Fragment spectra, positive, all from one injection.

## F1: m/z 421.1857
202.0777 -- 54, 283.1327 -- 10 C18H19O3+, 315.1588 -- 9 C19H23O4+, 329.1379 -- 11 C19H21O5+ loss of C3H8O3, 343.1538 -- 14 C20H23O5+ loss of C2H6O3, 357.1692 -- 9 C21H25O5+ loss of CH2O2 + H2O, 361.1271 -- 10 C19H21O7+ loss of C3H8O, 361.1648 -- 13 C20H25O6+ loss of C2H4O2, 371.1490 -- 10 C21H23O6+ loss of CH6O2, 375.1808 -- 11 C21H27O6+ loss of CH2O2, 389.1244 -- 10, 389.1604 -- 16 C21H25O7+ loss of CH4O, 403.1751 -- 18 C22H27O7+ loss of H2O, 421.1844 -- 100 precursor
Annotation?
C22H29O8+; most likely C22H28O8 as [M+H]+. No structure assigned. Estimated probability 0.88. It comes off at 397 s.

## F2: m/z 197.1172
71.0491 -- 6 C4H7O+, 95.0855 -- 5 C7H11+, 109.0648 -- 4 C7H9O+ loss of C4H8O2, 109.1012 -- 6 C8H13+ loss of C3H4O3, 119.0855 -- 7 C9H11+ loss of C2H6O3, 123.0805 -- 6 C8H11O+ loss of C3H6O2, 133.1013 -- 5 C10H13+ loss of CH2O2 + H2O, 137.0962 -- 14 C9H13O+ loss of C2H4O2, 151.1117 -- 10 C10H15O+ loss of CH2O2, 155.1067 -- 55 C9H15O2+ loss of C2H2O, 165.0911 -- 8 C10H13O2+ loss of CH4O, 169.1223 -- 10 C10H17O2+ loss of CO, 179.1067 -- 28 C11H15O2+ loss of H2O, 197.1173 -- 100 precursor
What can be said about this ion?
Composition C11H17O3+; not identified further. Estimated probability 1.00. It comes off at 400 s.

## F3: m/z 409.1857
202.0777 -- 86, 203.0833 -- 17, 285.1488 -- 18 C18H21O3+, 299.1268 -- 19 C18H19O4+, 303.1217 -- 17 C17H19O5+, 313.1436 -- 18 C19H21O4+ loss of C2H8O4, 317.1375 -- 19 C18H21O5+ loss of C3H8O3, 331.1537 -- 28 C19H23O5+ loss of C2H6O3, 349.1265 -- 19, 359.1485 -- 18 C20H23O6+ loss of CH6O2, 377.1230 -- 18, 377.1571 -- 20, 391.1758 -- 26 C21H27O7+ loss of H2O, 409.1844 -- 100 precursor
Which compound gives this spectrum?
C21H29O8+; most likely C21H28O8 as [M+H]+. No structure assigned. Estimated probability 0.95. It comes off at 391 s.

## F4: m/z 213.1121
55.0178 -- 3, 73.0396 -- 3, 93.0699 -- 4 C7H9+, 107.0855 -- 18 C8H11+, 115.0390 -- 3, 125.0961 -- 31 C8H13O+ loss of C3H4O3, 135.0805 -- 12 C9H11O+ loss of C2H6O3, 153.0910 -- 100 C9H13O2+ loss of C2H4O2, 163.0754 -- 9 C10H11O2+ loss of CH6O2, 171.1016 -- 4 C9H15O3+ loss of C2H2O, 181.0860 -- 40 C10H13O3+ loss of CH4O, 199.0965 -- 21 C10H15O4+ loss of CH2, 202.0777 -- 8, 213.1125 -- 4 precursor
Identity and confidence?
Composition C11H17O4+; not identified further. May be an in-source fragment. Estimated probability 1.00. It comes off at 399 s.

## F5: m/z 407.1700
202.0777 -- 42, 227.1062 -- 7 C15H15O2+, 255.1016 -- 7 C16H15O3+, 269.1177 -- 8 C17H17O3+, 287.1278 -- 7 C17H19O4+, 301.1428 -- 9 C18H21O4+, 315.1216 -- 9, 329.1378 -- 13 C19H21O5+ loss of C2H6O3, 347.1483 -- 11 C19H23O6+ loss of C2H4O2, 357.1335 -- 8 C20H21O6+ loss of CH6O2, 361.1649 -- 7 C20H25O6+ loss of CH2O2, 375.1443 -- 12 C20H23O7+ loss of CH4O, 389.1598 -- 15 C21H25O7+ loss of H2O, 407.1689 -- 100 precursor
Which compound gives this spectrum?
C21H27O8+; most likely C21H26O8 as [M+H]+. No structure assigned. Estimated probability 0.85. It comes off at 390 s.

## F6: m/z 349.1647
202.0777 -- 40, 215.1068 -- 10 C14H15O2+, 229.1223 -- 12 C15H17O2+, 243.1013 -- 11 C15H15O3+, 243.1377 -- 15 C16H19O2+, 257.1171 -- 11 C16H17O3+ loss of C3H8O3, 271.1331 -- 22 C17H19O3+ loss of C2H6O3, 289.1061 -- 15 C16H17O5+ loss of C3H8O, 289.1428 -- 19 C17H21O4+ loss of C2H4O2, 303.1588 -- 19 C18H23O4+ loss of CH2O2, 317.1004 -- 10, 317.1366 -- 15, 331.1543 -- 21 C19H23O5+ loss of H2O, 349.1639 -- 100 precursor
Identity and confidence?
Composition C19H25O6+; not identified further. Estimated probability 1.00. It comes off at 388 s.

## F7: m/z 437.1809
202.0777 -- 49, 203.0839 -- 8, 299.1286 -- 10 C18H19O4+, 313.1431 -- 9 C19H21O4+, 327.1229 -- 10 C19H19O5+, 341.1379 -- 8 C20H21O5+ loss of C2H8O4, 345.1325 -- 9 C19H21O6+ loss of C3H8O3, 359.1486 -- 14 C20H23O6+ loss of C2H6O3, 377.1604 -- 10 C20H25O7+ loss of C2H4O2, 387.1441 -- 11 C21H23O7+ loss of CH6O2, 405.1551 -- 16 C21H25O8+ loss of CH4O, 419.1703 -- 12 C22H27O8+ loss of H2O, 419.2074 -- 8, 437.1792 -- 100 precursor
What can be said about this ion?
Composition C22H29O9+; not identified further. Estimated probability 0.99. It comes off at 389 s.

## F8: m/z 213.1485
107.0855 -- 19 C8H11+, 111.0804 -- 24 C7H11O+, 119.0855 -- 54 C9H11+ loss of C3H10O3, 133.1013 -- 18 C10H13+ loss of C2H8O3, 135.1169 -- 32 C10H15+ loss of C2H6O3, 149.1325 -- 17 C11H17+ loss of CH2O2 + H2O, 153.0910 -- 38 C9H13O2+ loss of C3H8O, 159.1169 -- 22 C12H15+ loss of 3 H2O, 177.1274 -- 63 C12H17O+ loss of 2 H2O, 181.0859 -- 29, 185.0962 -- 17, 195.1380 -- 100 C12H19O2+ loss of H2O, 202.0777 -- 30, 213.1481 -- 28 precursor
Which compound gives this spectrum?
Composition C12H21O3+; not identified further. Estimated probability 1.00. It comes off at 396 s.

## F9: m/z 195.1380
57.0335 -- 8 C3H5O+, 93.0699 -- 13 C7H9+, 95.0855 -- 8 C7H11+, 107.0855 -- 14 C8H11+ loss of C4H8O2, 121.1012 -- 16 C9H13+ loss of C3H6O2, 123.0804 -- 82 C8H11O+ loss of C4H8O, 133.1013 -- 7 C10H13+ loss of C2H6O2, 135.0805 -- 20 C9H11O+ loss of C3H8O, 135.1169 -- 50 C10H15+ loss of C2H4O2, 137.0961 -- 10 C9H13O+ loss of C3H6O, 149.1325 -- 16 C11H17+ loss of CH2O2, 159.1168 -- 8 C12H15+ loss of 2 H2O, 177.1274 -- 51 C12H17O+ loss of H2O, 195.1379 -- 100 precursor
Which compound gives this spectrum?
Composition C12H19O2+; not identified further. Estimated probability 1.00. It comes off at 388 s.

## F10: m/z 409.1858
202.0777 -- 100, 203.0843 -- 15, 271.1333 -- 15 C17H19O3+, 299.1276 -- 15 C18H19O4+, 313.1437 -- 16 C19H21O4+ loss of C2H8O4, 317.1375 -- 16 C18H21O5+ loss of C3H8O3, 331.1160 -- 12, 331.1528 -- 22, 349.1639 -- 17 C19H25O6+ loss of C2H4O2, 359.1493 -- 18 C20H23O6+ loss of CH6O2, 377.1241 -- 13, 377.1584 -- 21 C20H25O7+ loss of CH4O, 391.1758 -- 24 C21H27O7+ loss of H2O, 409.1849 -- 86 precursor
What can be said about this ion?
C21H29O8+; most likely C21H28O8 as [M+H]+. No structure assigned. Estimated probability 0.94. It comes off at 399 s.

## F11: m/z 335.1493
187.1117 -- 10 C13H15O+, 202.0777 -- 45, 215.1066 -- 16 C14H15O2+, 229.1224 -- 16 C15H17O2+, 243.1015 -- 12 C15H15O3+ loss of C3H8O3, 257.1170 -- 17 C16H17O3+ loss of C2H6O3, 271.1330 -- 10 C17H19O3+ loss of CH2O2 + H2O, 275.0918 -- 9 C15H15O5+ loss of C3H8O, 275.1270 -- 23 C16H19O4+ loss of C2H4O2, 289.1430 -- 16 C17H21O4+ loss of CH2O2, 303.1212 -- 15, 317.1377 -- 16 C18H21O5+ loss of H2O, 317.1735 -- 12, 335.1482 -- 100 precursor
Best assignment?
Composition C18H23O6+; not identified further. Estimated probability 0.99. It comes off at 390 s.

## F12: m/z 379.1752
202.0777 -- 59, 241.1221 -- 15 C16H17O2+, 259.0958 -- 15 C15H15O4+, 273.1122 -- 15 C16H17O4+, 273.1481 -- 15 C17H21O3+, 287.1271 -- 17 C17H19O4+ loss of C3H8O3, 301.1425 -- 24 C18H21O4+ loss of C2H6O3, 319.1162 -- 17, 319.1528 -- 22, 333.1690 -- 16 C19H25O5+ loss of CH2O2, 347.1104 -- 15, 347.1486 -- 21 C19H23O6+ loss of CH4O, 361.1644 -- 27 C20H25O6+ loss of H2O, 379.1739 -- 100 precursor
Annotation?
C20H27O7+; most likely C20H26O7 as [M+H]+. No structure assigned. Estimated probability 0.95. It comes off at 390 s.

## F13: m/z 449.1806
202.0777 -- 43, 203.0849 -- 7, 269.1176 -- 6 C17H17O3+, 311.1288 -- 7 C19H19O4+, 357.1334 -- 6 C20H21O6+ loss of C3H8O3, 371.1490 -- 11 C21H23O6+ loss of C2H6O3, 389.1597 -- 9 C21H25O7+ loss of C2H4O2, 399.1440 -- 6 C22H23O7+ loss of CH6O2, 403.1759 -- 7 C22H27O7+ loss of CH2O2, 417.1540 -- 13 C22H25O8+ loss of CH4O, 417.1910 -- 6, 431.1701 -- 12 C23H27O8+ loss of H2O, 431.2074 -- 8, 449.1792 -- 100 precursor
Which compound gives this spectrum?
Composition C23H29O9+; not identified further. Estimated probability 0.97. It comes off at 394 s.

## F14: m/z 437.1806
202.0777 -- 54, 203.0843 -- 12, 299.1281 -- 9 C18H19O4+, 317.1376 -- 9 C18H21O5+, 327.1224 -- 8 C19H19O5+, 331.1530 -- 9 C19H23O5+, 345.1316 -- 9, 359.1490 -- 14 C20H23O6+ loss of C2H6O3, 377.1603 -- 13 C20H25O7+ loss of C2H4O2, 387.1440 -- 12 C21H23O7+ loss of CH6O2, 391.1761 -- 9 C21H27O7+ loss of CH2O2, 405.1548 -- 15 C21H25O8+ loss of CH4O, 419.1697 -- 12 C22H27O8+ loss of H2O, 437.1794 -- 100 precursor
What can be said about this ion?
Composition C22H29O9+; not identified further. Estimated probability 0.97. It comes off at 395 s.

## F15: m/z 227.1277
107.0856 -- 14 C8H11+, 121.1012 -- 10 C9H13+, 123.0804 -- 11 C8H11O+, 139.0390 -- 21 C7H7O3+ loss of C5H12O, 149.0961 -- 34 C10H13O+ loss of C2H6O3, 151.1117 -- 10 C10H15O+ loss of C2H4O3, 167.0704 -- 12 C9H11O3+ loss of C3H8O, 167.1066 -- 16 C10H15O2+ loss of C2H4O2, 177.0911 -- 41 C11H13O2+ loss of CH6O2, 195.1016 -- 100 C11H15O3+ loss of CH4O, 202.0777 -- 33, 209.1174 -- 11 C12H17O3+ loss of H2O, 213.1122 -- 16 C11H17O4+ loss of CH2, 227.1278 -- 25 precursor
Which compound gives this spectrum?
C12H19O4+; most likely C12H18O4 as [M+H]+. No structure assigned. Estimated probability 0.84. It comes off at 390 s.

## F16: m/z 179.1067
71.0492 -- 4 C4H7O+, 91.0542 -- 7 C7H7+ loss of C4H8O2, 95.0491 -- 5 C6H7O+ loss of C5H8O, 105.0698 -- 6 C8H9+ loss of C3H6O2, 119.0855 -- 14 C9H11+ loss of C2H4O2, 123.0804 -- 5 C8H11O+ loss of C3H4O, 133.1012 -- 30 C10H13+ loss of CH2O2, 135.0804 -- 4 C9H11O+ loss of C2H4O, 137.0961 -- 10 C9H13O+ loss of C2H2O, 143.0855 -- 6 C11H11+ loss of 2 H2O, 151.0754 -- 4 C9H11O2+ loss of C2H4, 151.1117 -- 15 C10H15O+ loss of CO, 161.0961 -- 42 C11H13O+ loss of H2O, 179.1067 -- 100 precursor
What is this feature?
Composition C11H15O2+; not identified further. Estimated probability 1.00. It comes off at 400 s.

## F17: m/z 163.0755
91.0542 -- 4 C7H7+ loss of C3H4O2, 93.0698 -- 4 C7H9+ loss of C3H2O2, 105.0335 -- 55 C7H5O+ loss of C3H6O, 107.0491 -- 4 C7H7O+ loss of C3H4O, 107.0856 -- 10 C8H11+ loss of C2O2, 117.0698 -- 8 C9H9+ loss of CH2O2, 119.0855 -- 4 C9H11+ loss of CO2, 121.0649 -- 6 C8H9O+ loss of C2H2O, 121.1012 -- 6, 135.0805 -- 18 C9H11O+ loss of CO, 135.1169 -- 4, 145.0649 -- 6 C10H9O+ loss of H2O, 145.1012 -- 5, 163.0754 -- 100 precursor
What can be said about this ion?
Composition C10H11O2+; not identified further. Estimated probability 1.00. It comes off at 398 s.

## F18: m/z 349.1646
202.0777 -- 41, 229.1223 -- 14 C15H17O2+, 243.1015 -- 10 C15H15O3+, 243.1380 -- 12 C16H19O2+, 257.1172 -- 10 C16H17O3+ loss of C3H8O3, 271.0965 -- 11 C16H15O4+ loss of C3H10O2, 271.1328 -- 18 C17H19O3+ loss of C2H6O3, 285.1480 -- 10 C18H21O3+ loss of CH2O2 + H2O, 289.1060 -- 13 C16H17O5+ loss of C3H8O, 289.1425 -- 21 C17H21O4+ loss of C2H4O2, 303.1592 -- 18 C18H23O4+ loss of CH2O2, 317.1372 -- 17, 331.1534 -- 25 C19H23O5+ loss of H2O, 349.1635 -- 100 precursor
What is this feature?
Composition C19H25O6+; not identified further. Estimated probability 1.00. It comes off at 395 s.

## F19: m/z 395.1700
202.0777 -- 71, 203.0843 -- 15, 257.1176 -- 17 C16H17O3+, 271.1322 -- 14 C17H19O3+, 275.1273 -- 17 C16H19O4+, 285.1125 -- 18 C17H17O4+, 289.1429 -- 15 C17H21O4+, 303.1219 -- 14 C17H19O5+ loss of C3H8O3, 317.1380 -- 23 C18H21O5+ loss of C2H6O3, 335.1470 -- 19, 345.1323 -- 16 C19H21O6+ loss of CH6O2, 363.1440 -- 26 C19H23O7+ loss of CH4O, 377.1595 -- 18 C20H25O7+ loss of H2O, 395.1689 -- 100 precursor
Annotation?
C20H27O8+; most likely C20H26O8 as [M+H]+. No structure assigned. Estimated probability 0.94. It comes off at 397 s.

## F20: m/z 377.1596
137.0597 -- 20 C8H9O2+, 202.0777 -- 29, 205.0860 -- 11 C12H13O3+, 257.1169 -- 9 C16H17O3+, 271.1328 -- 9 C17H19O3+, 285.1113 -- 9 C17H17O4+ loss of C3H8O3, 285.1477 -- 9 C18H21O3+ loss of C2H4O4, 299.1281 -- 13 C18H19O4+ loss of C2H6O3, 317.1376 -- 11 C18H21O5+ loss of C2H4O2, 331.1540 -- 24 C19H23O5+ loss of CH2O2, 345.1319 -- 11, 347.1483 -- 9 C19H23O6+ loss of CH2O, 359.1492 -- 38 C20H23O6+ loss of H2O, 377.1584 -- 100 precursor
What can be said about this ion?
Composition C20H25O7+; not identified further. Estimated probability 1.00. It comes off at 396 s.

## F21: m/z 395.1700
202.0777 -- 71, 257.1172 -- 17 C16H17O3+, 271.1325 -- 16 C17H19O3+, 285.1123 -- 16 C17H17O4+, 289.1069 -- 15 C16H17O5+, 299.1279 -- 14 C18H19O4+ loss of C2H8O4, 303.1228 -- 18 C17H19O5+ loss of C3H8O3, 317.1380 -- 27 C18H21O5+ loss of C2H6O3, 331.1539 -- 13 C19H23O5+ loss of CH2O2 + H2O, 335.1472 -- 16, 345.1331 -- 20 C19H21O6+ loss of CH6O2, 363.1434 -- 27 C19H23O7+ loss of CH4O, 377.1595 -- 24 C20H25O7+ loss of H2O, 395.1688 -- 100 precursor
What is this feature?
C20H27O8+; most likely C20H26O8 as [M+H]+. No structure assigned. Estimated probability 0.91. It comes off at 387 s.

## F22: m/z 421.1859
202.0777 -- 41, 203.0841 -- 9, 269.1176 -- 8 C17H17O3+, 283.1327 -- 8 C18H19O3+, 297.1482 -- 8 C19H21O3+, 301.1429 -- 8 C18H21O4+, 329.1378 -- 9 C19H21O5+ loss of C3H8O3, 343.1541 -- 12 C20H23O5+ loss of C2H6O3, 361.1632 -- 11, 371.1490 -- 11 C21H23O6+ loss of CH6O2, 389.1241 -- 9, 389.1606 -- 12, 403.1759 -- 17 C22H27O7+ loss of H2O, 421.1845 -- 100 precursor
What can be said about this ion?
C22H29O8+; most likely C22H28O8 as [M+H]+. No structure assigned. Estimated probability 0.88. It comes off at 390 s.

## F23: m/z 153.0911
55.0179 -- 41 C3H3O+ loss of C6H10O, 55.0542 -- 4 C4H7+ loss of C5H6O2, 67.0542 -- 3, 79.0542 -- 6 C6H7+ loss of C3H6O2, 81.0699 -- 7 C6H9+ loss of C3H4O2, 85.0284 -- 5 C4H5O2+ loss of C5H8, 93.0699 -- 15 C7H9+ loss of C2H4O2, 97.1012 -- 8 C7H13+ loss of C2O2, 107.0855 -- 17 C8H11+ loss of CH2O2, 109.0648 -- 3, 111.0441 -- 3, 125.0961 -- 100 C8H13O+ loss of CO, 135.0805 -- 11 C9H11O+ loss of H2O, 153.0910 -- 42 precursor
What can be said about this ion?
Composition C9H13O2+; not identified further. Estimated probability 1.00. It comes off at 399 s.

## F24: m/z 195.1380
93.0698 -- 13 C7H9+, 107.0855 -- 18 C8H11+ loss of C4H8O2, 109.0647 -- 11 C7H9O+ loss of C5H10O, 111.0804 -- 15 C7H11O+ loss of C5H8O, 119.0855 -- 48 C9H11+ loss of C3H8O2, 121.1012 -- 18 C9H13+ loss of C3H6O2, 133.1012 -- 12 C10H13+ loss of C2H6O2, 135.0805 -- 28 C9H11O+ loss of C3H8O, 135.1169 -- 34 C10H15+ loss of C2H4O2, 137.0962 -- 16 C9H13O+ loss of C3H6O, 159.1169 -- 17 C12H15+ loss of 2 H2O, 167.1067 -- 11 C10H15O2+ loss of C2H4, 177.1274 -- 41 C12H17O+ loss of H2O, 195.1379 -- 100 precursor
What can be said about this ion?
Composition C12H19O2+; not identified further. Estimated probability 1.00. It comes off at 394 s.

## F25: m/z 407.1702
202.0777 -- 52, 203.0839 -- 9, 241.1225 -- 8 C16H17O2+, 269.1175 -- 10 C17H17O3+, 301.1432 -- 9 C18H21O4+, 315.1219 -- 9 C18H19O5+ loss of C3H8O3, 329.1382 -- 11 C19H21O5+ loss of C2H6O3, 347.1482 -- 13 C19H23O6+ loss of C2H4O2, 357.1337 -- 7 C20H21O6+ loss of CH6O2, 361.1648 -- 9 C20H25O6+ loss of CH2O2, 375.1449 -- 13 C20H23O7+ loss of CH4O, 389.1596 -- 17 C21H25O7+ loss of H2O, 389.1967 -- 8, 407.1686 -- 100 precursor
Which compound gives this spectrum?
C21H27O8+; most likely C21H26O8 as [M+H]+. No structure assigned. Estimated probability 0.85. It comes off at 400 s.

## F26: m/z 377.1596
202.0777 -- 38, 229.1219 -- 9 C15H17O2+, 257.1170 -- 13 C16H17O3+, 271.1325 -- 11 C17H19O3+, 285.1115 -- 9 C17H17O4+ loss of C3H8O3, 285.1486 -- 10 C18H21O3+ loss of C2H4O4, 299.1274 -- 17 C18H19O4+ loss of C2H6O3, 299.1629 -- 10, 317.1376 -- 20 C18H21O5+ loss of C2H4O2, 331.1537 -- 13 C19H23O5+ loss of CH2O2, 345.1322 -- 15, 359.1486 -- 16 C20H23O6+ loss of H2O, 359.1846 -- 14, 377.1577 -- 100 precursor
What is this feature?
Composition C20H25O7+; not identified further. Estimated probability 1.00. It comes off at 391 s.

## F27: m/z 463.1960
202.0777 -- 56, 203.0841 -- 9, 325.1440 -- 7 C20H21O4+, 371.1490 -- 8 C21H23O6+ loss of C3H8O3, 385.1291 -- 7 C21H21O7+ loss of C3H10O2, 385.1650 -- 12 C22H25O6+ loss of C2H6O3, 403.1398 -- 9 C21H23O8+ loss of C3H8O, 403.1768 -- 11, 413.1602 -- 9 C23H25O7+ loss of CH6O2, 417.1910 -- 8 C23H29O7+ loss of CH2O2, 431.1341 -- 12, 431.1719 -- 11, 445.1851 -- 16 C24H29O8+ loss of H2O, 463.1949 -- 100 precursor
Identity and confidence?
C24H31O9+; most likely C24H30O9 as [M+H]+. No structure assigned. Estimated probability 0.83. It comes off at 387 s.

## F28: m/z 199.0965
74.0964 -- 67, 100.0757 -- 23, 107.0855 -- 32 C8H11+ loss of C2H4O4, 121.1012 -- 27 C9H13+ loss of CH2O4, 135.0805 -- 35 C9H11O+ loss of CH2O2 + H2O, 139.0754 -- 48 C8H11O2+ loss of C2H4O2, 143.0855 -- 29, 153.0910 -- 79 C9H13O2+ loss of CH2O2, 163.0754 -- 41 C10H11O2+ loss of 2 H2O, 167.0702 -- 26 C9H11O3+ loss of CH4O, 171.0806 -- 34, 171.1168 -- 35, 181.0860 -- 95 C10H13O3+ loss of H2O, 199.0969 -- 100 precursor
What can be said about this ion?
Composition C10H15O4+; not identified further. Estimated probability 1.00. It comes off at 399 s.

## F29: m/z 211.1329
81.0699 -- 10 C6H9+, 87.0440 -- 8 C4H7O2+, 115.0389 -- 9 C5H7O3+ loss of C7H12, 123.0804 -- 8 C8H11O+ loss of C4H8O2, 133.1012 -- 18 C10H13+ loss of C2H6O3, 147.1168 -- 18 C11H15+ loss of CH2O2 + H2O, 151.0754 -- 16 C9H11O2+ loss of C3H8O, 151.1117 -- 63 C10H15O+ loss of C2H4O2, 165.1274 -- 14 C11H17O+ loss of CH2O2, 175.1118 -- 11 C12H15O+ loss of 2 H2O, 179.1067 -- 8 C11H15O2+ loss of CH4O, 193.1223 -- 42 C12H17O2+ loss of H2O, 202.0777 -- 13, 211.1329 -- 100 precursor
Identity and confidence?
Composition C12H19O3+; not identified further. Estimated probability 1.00. It comes off at 389 s.

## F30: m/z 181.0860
55.0178 -- 8 C3H3O+, 79.0542 -- 5 C6H7+, 91.0542 -- 7 C7H7+ loss of C3H6O3, 93.0699 -- 11 C7H9+ loss of C3H4O3, 107.0855 -- 19 C8H11+ loss of C2H2O3, 111.0441 -- 6 C6H7O2+ loss of C4H6O, 117.0699 -- 11 C9H9+ loss of CH2O2 + H2O, 121.0648 -- 3 C8H9O+ loss of C2H4O2, 121.1012 -- 7, 125.0961 -- 35 C8H13O+ loss of C2O2, 135.0805 -- 23 C9H11O+ loss of CH2O2, 153.0910 -- 45 C9H13O2+ loss of CO, 163.0754 -- 10 C10H11O2+ loss of H2O, 181.0860 -- 100 precursor
Annotation?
Composition C10H13O3+; not identified further. Estimated probability 1.00. It comes off at 398 s.

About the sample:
Listed for the study as a whole: Synechococcus, environmental samples
MS platform: Orbitrap Exploris 480
Study design: An interlaboratory ring trial of LC-MS/MS on dissolved organic matter (DOM) from seawater mixed with a Synechococcus algal extract at defined proportions. The design compares sample mixes of marine DOM and algal extract, with blanks and QC mixes, to test reproducibility across laboratories.
Sample: material: DOM extract with medium algal extract (15 ug); method: Pos mode, MS2, Orbitrap Exploris 480, C18
Data set: DOM Interlab Ring Trial LCMS - Lab 26
Repository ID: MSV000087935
